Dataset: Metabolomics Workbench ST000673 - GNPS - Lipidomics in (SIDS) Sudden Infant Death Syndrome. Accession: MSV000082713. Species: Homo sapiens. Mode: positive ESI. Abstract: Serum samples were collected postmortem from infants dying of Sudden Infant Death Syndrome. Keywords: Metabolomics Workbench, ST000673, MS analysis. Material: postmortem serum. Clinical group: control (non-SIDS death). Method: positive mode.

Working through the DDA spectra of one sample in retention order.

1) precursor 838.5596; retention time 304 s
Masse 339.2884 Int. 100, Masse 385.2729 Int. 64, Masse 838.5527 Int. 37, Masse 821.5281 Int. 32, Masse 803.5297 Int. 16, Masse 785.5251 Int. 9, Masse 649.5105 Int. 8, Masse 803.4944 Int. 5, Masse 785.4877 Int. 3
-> Tentative composition C46H81NO10P+.
Peak assignments: 339.2884: C21H39O3+; 821.5281: C46H78O10P+ (loss of NH3); 838.5527: precursor

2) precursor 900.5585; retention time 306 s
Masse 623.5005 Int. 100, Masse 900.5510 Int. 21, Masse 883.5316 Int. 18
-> Lipid: PI 38:6 (C47H79O13P, [M+NH4]+).
Peak assignments: 883.5316: C47H80O13P+ (loss of NH3); 900.5510: precursor

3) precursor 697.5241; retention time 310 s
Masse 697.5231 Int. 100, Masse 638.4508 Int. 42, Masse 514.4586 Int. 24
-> [M+Na]+ of SM 32:1;O2, C37H75N2O6P.
Peak assignments: 514.4586: C32H61NNaO2+ (loss of C5H14NO4P); 638.4508: C34H66NNaO6P+ (loss of C3H9N); 697.5231: precursor

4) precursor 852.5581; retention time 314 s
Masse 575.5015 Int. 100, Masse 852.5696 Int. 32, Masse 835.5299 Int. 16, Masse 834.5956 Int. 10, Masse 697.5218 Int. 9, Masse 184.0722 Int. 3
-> Level 3: PI 34:2 | C43H79O13P | [M+NH4]+.
Peak assignments: 575.5015: C37H67O4+; 835.5299: C43H80O13P+ (loss of NH3); 852.5696: precursor

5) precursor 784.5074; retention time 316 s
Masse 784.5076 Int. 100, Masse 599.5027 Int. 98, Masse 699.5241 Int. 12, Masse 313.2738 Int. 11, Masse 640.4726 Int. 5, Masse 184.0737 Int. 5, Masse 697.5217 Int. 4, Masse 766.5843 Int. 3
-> PS 36:4, C42H74NO10P, [M+H]+; phosphatidylserine by its class-specific fragments.
Peak assignments: 313.2738: C19H37O3+; 599.5027: C39H67O4+ (loss of C3H8NO6P); 640.4726: C36H67NO6P+ (loss of C6H8O4); 784.5076: precursor

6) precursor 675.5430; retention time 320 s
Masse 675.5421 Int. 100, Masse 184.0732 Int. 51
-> C37H76N2O6P+; most likely C37H75N2O6P as [M+H]+. No structure assigned.
Peak assignments: 184.0732: C5H15NO4P+; 675.5421: precursor

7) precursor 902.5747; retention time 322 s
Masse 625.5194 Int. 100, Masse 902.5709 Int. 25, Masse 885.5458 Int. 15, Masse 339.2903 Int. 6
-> phosphatidylinositol; PI 38:5; C47H81O13P; [M+NH4]+. Sum composition; the individual chains are not resolved.
Peak assignments: 339.2903: C21H39O3+; 885.5458: C47H82O13P+ (loss of NH3); 902.5709: precursor

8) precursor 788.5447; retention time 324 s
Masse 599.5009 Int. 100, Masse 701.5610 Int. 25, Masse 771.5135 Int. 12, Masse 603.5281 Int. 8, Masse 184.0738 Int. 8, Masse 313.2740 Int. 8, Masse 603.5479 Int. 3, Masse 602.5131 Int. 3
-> PG 36:4, C42H75O10P, [M+NH4]+; phosphatidylglycerol (or its isomer BMP) by its class-specific fragments.
Peak assignments: 313.2740: C19H37O3+; 599.5009: C39H67O4+ (loss of C3H12NO6P); 771.5135: C42H76O10P+ (loss of NH3)

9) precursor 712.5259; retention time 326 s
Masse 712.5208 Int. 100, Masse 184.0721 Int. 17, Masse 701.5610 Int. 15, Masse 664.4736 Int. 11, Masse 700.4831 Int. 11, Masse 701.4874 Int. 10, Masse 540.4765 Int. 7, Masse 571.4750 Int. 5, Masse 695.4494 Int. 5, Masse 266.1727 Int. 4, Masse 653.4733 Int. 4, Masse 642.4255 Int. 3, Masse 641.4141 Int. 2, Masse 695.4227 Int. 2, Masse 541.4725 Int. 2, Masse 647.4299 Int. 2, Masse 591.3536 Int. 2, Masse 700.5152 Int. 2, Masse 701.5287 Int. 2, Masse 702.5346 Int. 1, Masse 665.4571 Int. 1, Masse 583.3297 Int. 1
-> ether phosphatidylcholine; PC O-32:4; C40H74NO7P; [M+H]+.
Peak assignments: 184.0721: C9H12O4+•; 540.4765: C36H62NO2+ (loss of C4H13O5P); 541.4725: C33H66O3P+ (loss of C7H9NO4); 571.4750: C37H63O4+ (loss of C3H12NO3P); 664.4736: C38H67NO6P+ (loss of C2H8O); 712.5208: precursor

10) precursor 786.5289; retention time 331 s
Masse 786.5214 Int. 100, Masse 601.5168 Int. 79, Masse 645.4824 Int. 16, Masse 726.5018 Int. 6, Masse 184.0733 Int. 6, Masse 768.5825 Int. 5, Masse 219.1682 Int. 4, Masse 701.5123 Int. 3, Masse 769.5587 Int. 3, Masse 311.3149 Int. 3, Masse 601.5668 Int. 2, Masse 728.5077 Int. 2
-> PS 36:3, C42H76NO10P, [M+H]+; phosphatidylserine by its class-specific fragments.
Peak assignments: 601.5168: C39H69O4+ (loss of C3H8NO6P); 701.5123: C39H74O8P+ (loss of C3H3NO2); 786.5214: precursor

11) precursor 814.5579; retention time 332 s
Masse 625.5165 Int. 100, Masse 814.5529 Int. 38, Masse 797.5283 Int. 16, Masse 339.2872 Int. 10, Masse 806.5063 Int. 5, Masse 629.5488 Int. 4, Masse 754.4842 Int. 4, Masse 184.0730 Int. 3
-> PG 38:5, C44H77O10P, [M+NH4]+; phosphatidylglycerol (or its isomer BMP) by its class-specific fragments.
Peak assignments: 629.5488: C41H73O4+ (loss of C3H8NO6P); 797.5283: C44H78O10P+ (loss of NH3); 814.5529: precursor

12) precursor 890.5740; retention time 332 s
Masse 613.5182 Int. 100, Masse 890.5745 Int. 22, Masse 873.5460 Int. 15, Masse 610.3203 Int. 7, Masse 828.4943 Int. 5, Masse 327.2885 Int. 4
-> Fragments are those of a phosphatidylinositol. Mass fits PI 37:4, C46H81O13P, as [M+NH4]+.
Peak assignments: 327.2885: C20H39O3+; 613.5182: C40H69O4+; 873.5460: C46H82O13P+ (loss of NH3); 890.5745: precursor

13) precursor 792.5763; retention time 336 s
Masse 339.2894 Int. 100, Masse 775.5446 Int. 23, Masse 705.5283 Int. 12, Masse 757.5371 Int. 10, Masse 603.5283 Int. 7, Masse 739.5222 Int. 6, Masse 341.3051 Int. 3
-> C42H83NO10P+; most likely C42H79O10P as [M+NH4]+. No structure assigned. Class: Glycerophospholipids.
Peak assignments: 339.2894: C21H39O3+; 757.5371: C42H78O9P+ (loss of H2O + NH3); 775.5446: C42H80O10P+ (loss of NH3)

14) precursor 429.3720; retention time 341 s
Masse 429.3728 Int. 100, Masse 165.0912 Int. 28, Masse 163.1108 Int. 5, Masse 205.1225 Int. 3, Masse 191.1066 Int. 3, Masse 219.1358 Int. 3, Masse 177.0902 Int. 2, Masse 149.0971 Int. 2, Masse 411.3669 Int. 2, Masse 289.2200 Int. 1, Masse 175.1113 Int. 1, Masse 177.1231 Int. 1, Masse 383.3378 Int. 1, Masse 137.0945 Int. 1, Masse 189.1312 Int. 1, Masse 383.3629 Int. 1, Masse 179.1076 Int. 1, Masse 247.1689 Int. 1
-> Ion formula C29H49O2+; adduct and structure open.
Candidates, with the chance of each: 0.12 Cc1c(C)c2c(c(C)c1O)C=CC(C)(CCCC(C)CCCC(C)CCCC(C)C)O2 as [M+H]+; 0.09 Tocopherylquinone, CC1=C(C)C(=O)C(CCC(C)(O)CCCC(C)CCCC(C)CCCC(C)C)=C(C)C1=O as [M+H-H2O]+; 0.04 Cc1c(C)c2c(c(C)c1O)CCC(C)(CCCC(C)CCCC(C)CCCC(C)(C)O)O2 as [M+H-H2O]+; 0.03 13-hydroxy-alpha-tocopherol, Cc1c(C)c2c(c(C)c1O)CCC(C)(CCCC(C)CCCC(C)CCCC(C)CO)O2 as [M+H-H2O]+; 0.72 not listed
Peak assignments: 149.0971: C10H13O+; 165.0912: C10H13O2+; 175.1113: C12H15O+; 177.0902: C11H13O2+; 191.1066: C12H15O2+; 205.1225: C13H17O2+; 429.3728: precursor

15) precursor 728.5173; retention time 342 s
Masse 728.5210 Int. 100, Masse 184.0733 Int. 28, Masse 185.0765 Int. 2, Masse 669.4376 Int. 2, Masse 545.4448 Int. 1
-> [M+H]+ of PC 32:3, C40H74NO8P.
Peak assignments: 184.0733: C5H15NO4P+; 728.5210: precursor

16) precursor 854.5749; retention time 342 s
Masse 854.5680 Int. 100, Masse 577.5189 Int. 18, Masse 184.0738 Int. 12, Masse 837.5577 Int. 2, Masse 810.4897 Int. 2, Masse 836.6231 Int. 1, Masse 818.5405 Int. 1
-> Formula only (level 4): ion C43H85NO13P+; adduct uncertain.
Peak assignments: 184.0738: C5H15NO4P+; 577.5189: C37H69O4+; 854.5680: precursor

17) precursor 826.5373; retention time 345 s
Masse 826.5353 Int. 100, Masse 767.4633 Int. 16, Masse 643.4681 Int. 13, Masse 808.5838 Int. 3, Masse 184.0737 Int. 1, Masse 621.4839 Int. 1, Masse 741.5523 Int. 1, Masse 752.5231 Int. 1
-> C46H78NNaO8P+; most likely C46H78NO8P as [M+Na]+. No structure assigned. Class: Glycerophospholipids.
Peak assignments: 767.4633: C43H69NaO8P+ (loss of C3H9N); 826.5353: precursor

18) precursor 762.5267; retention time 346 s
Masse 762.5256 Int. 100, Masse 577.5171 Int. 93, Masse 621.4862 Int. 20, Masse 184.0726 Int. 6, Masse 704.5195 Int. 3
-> phosphatidylserine; PS 34:1; C40H76NO10P; [M+H]+.
Peak assignments: 577.5171: C37H69O4+ (loss of C3H8NO6P); 621.4862: C34H70O7P+ (loss of C6H7NO3); 762.5256: precursor

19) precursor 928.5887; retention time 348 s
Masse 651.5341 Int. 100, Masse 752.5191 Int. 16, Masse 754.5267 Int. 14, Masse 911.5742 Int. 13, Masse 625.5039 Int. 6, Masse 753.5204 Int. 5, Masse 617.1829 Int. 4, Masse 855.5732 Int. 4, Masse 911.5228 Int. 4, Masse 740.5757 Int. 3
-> [M+NH4]+ of PI 40:6, C49H83O13P (rule-based lipid annotation).
Peak assignments: 625.5039: C37H69O7+; 754.5267: C38H77NO11P+ (loss of C11H10O2); 855.5732: C47H84O11P+ (loss of C2H3NO2)

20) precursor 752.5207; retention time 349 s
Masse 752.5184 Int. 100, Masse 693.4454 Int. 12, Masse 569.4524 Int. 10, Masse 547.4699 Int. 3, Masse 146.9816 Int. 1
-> C40H76NNaO8P+; most likely C40H76NO8P as [M+Na]+. No structure assigned.
Peak assignments: 146.9816: C2H5NaO4P+; 693.4454: C37H67NaO8P+ (loss of C3H9N); 752.5184: precursor

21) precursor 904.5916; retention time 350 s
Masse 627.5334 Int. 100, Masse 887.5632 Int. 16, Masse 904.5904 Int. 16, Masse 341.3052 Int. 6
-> C47H87NO13P+; most likely C47H83O13P as [M+NH4]+. No structure assigned.
Peak assignments: 341.3052: C21H41O3+; 627.5334: C41H71O4+; 887.5632: C47H84O13P+ (loss of NH3); 904.5904: precursor

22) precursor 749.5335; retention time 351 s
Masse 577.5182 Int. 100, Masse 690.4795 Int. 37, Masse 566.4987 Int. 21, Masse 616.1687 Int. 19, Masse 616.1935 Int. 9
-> C40H78O10P+; most likely C40H77O10P as [M+H]+. No structure assigned.
Peak assignments: 577.5182: C37H69O4+ (loss of C3H9O6P)

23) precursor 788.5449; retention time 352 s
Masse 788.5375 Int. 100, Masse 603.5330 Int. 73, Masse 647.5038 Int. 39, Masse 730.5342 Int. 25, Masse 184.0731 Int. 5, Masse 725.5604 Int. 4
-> [M+H]+ of PS 36:2, C42H78NO10P (rule-based lipid annotation).
Peak assignments: 603.5330: C39H71O4+ (loss of C3H8NO6P); 647.5038: C36H72O7P+ (loss of C6H7NO3); 730.5342: C40H77NO8P+ (loss of C2H2O2); 788.5375: precursor

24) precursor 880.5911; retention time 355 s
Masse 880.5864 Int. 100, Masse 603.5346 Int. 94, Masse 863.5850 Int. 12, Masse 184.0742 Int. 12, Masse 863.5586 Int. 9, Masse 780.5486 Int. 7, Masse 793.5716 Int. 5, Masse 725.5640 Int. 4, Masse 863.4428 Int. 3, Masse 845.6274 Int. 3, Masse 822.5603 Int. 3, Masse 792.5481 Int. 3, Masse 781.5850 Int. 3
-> Fragments are those of a phosphatidylinositol. Mass fits PI 36:2, C45H83O13P, as [M+NH4]+.
Peak assignments: 603.5346: C39H71O4+; 863.5850: C45H86NO12P+•; 880.5864: precursor

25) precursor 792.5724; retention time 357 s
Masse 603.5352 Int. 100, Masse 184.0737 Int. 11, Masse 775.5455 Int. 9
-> PG 36:2, C42H79O10P, [M+NH4]+; phosphatidylglycerol (or its isomer BMP) by its class-specific fragments.
Peak assignments: 603.5352: C39H71O4+ (loss of C3H12NO6P); 775.5455: C42H80O10P+ (loss of NH3)
